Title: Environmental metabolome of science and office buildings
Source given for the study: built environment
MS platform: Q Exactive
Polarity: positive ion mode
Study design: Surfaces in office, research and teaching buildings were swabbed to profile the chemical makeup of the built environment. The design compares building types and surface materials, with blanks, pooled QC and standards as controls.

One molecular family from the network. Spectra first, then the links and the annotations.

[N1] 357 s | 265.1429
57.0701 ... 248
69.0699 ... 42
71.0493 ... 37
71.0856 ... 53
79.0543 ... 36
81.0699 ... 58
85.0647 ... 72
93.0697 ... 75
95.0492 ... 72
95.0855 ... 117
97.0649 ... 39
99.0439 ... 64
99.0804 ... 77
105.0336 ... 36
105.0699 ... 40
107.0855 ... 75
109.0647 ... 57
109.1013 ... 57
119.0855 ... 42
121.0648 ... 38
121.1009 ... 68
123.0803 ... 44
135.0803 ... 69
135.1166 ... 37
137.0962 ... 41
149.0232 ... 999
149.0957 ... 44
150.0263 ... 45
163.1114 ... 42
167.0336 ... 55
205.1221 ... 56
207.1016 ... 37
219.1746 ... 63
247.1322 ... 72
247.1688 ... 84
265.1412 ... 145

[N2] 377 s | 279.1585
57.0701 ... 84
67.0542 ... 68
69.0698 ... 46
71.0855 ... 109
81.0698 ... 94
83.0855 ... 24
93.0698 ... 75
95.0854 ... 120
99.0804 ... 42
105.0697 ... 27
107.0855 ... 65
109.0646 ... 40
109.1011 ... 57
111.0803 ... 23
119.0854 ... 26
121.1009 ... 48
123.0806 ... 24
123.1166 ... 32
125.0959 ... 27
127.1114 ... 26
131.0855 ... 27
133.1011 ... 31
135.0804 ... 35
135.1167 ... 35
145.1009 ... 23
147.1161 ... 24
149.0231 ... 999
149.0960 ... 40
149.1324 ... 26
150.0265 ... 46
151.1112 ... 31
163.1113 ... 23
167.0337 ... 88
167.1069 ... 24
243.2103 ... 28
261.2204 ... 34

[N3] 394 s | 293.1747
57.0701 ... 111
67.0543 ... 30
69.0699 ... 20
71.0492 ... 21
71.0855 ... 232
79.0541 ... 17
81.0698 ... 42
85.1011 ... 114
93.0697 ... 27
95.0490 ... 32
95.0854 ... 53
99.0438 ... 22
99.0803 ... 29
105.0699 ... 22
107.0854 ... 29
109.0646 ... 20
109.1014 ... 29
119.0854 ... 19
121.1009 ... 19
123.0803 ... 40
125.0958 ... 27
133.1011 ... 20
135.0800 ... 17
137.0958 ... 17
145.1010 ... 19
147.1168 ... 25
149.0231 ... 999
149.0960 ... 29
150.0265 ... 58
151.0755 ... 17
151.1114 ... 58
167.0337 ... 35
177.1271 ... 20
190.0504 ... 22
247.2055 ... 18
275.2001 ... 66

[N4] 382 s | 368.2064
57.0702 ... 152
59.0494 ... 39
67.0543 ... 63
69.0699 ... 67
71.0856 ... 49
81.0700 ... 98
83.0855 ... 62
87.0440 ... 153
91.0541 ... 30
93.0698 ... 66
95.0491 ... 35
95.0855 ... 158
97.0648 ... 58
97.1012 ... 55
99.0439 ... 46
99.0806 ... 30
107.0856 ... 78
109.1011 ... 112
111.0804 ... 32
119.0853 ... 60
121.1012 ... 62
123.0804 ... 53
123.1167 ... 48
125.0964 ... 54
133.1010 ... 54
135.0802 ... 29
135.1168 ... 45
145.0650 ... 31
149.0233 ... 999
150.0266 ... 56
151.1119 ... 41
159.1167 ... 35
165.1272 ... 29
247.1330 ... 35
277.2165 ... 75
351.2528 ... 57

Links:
N4 = N2 +C3H7NO2 (89.0479)
N3 = N2 +CH2 (14.0161)
N2 = N1 +CH2 (14.0157)

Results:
N2: Tentative: Dibutyl phthalate (C16H22O4, [M+H]+), CCCCOC(=O)c1ccccc1C(=O)OCCCC, or a close isomer. (Benzenoids > Benzene and substituted derivatives)
N4: Ion C19H30NO6+, likely [M+NH4]+ of C19H26O6; structure open. (p = 0.92)
N3: Ion C17H25O4+, likely [M+H]+ of C17H24O4; structure open. Likely class: Benzene and substituted derivatives. (p = 1.00)
N1: The ion is C15H21O4+. Likely class: Benzene and substituted derivatives.
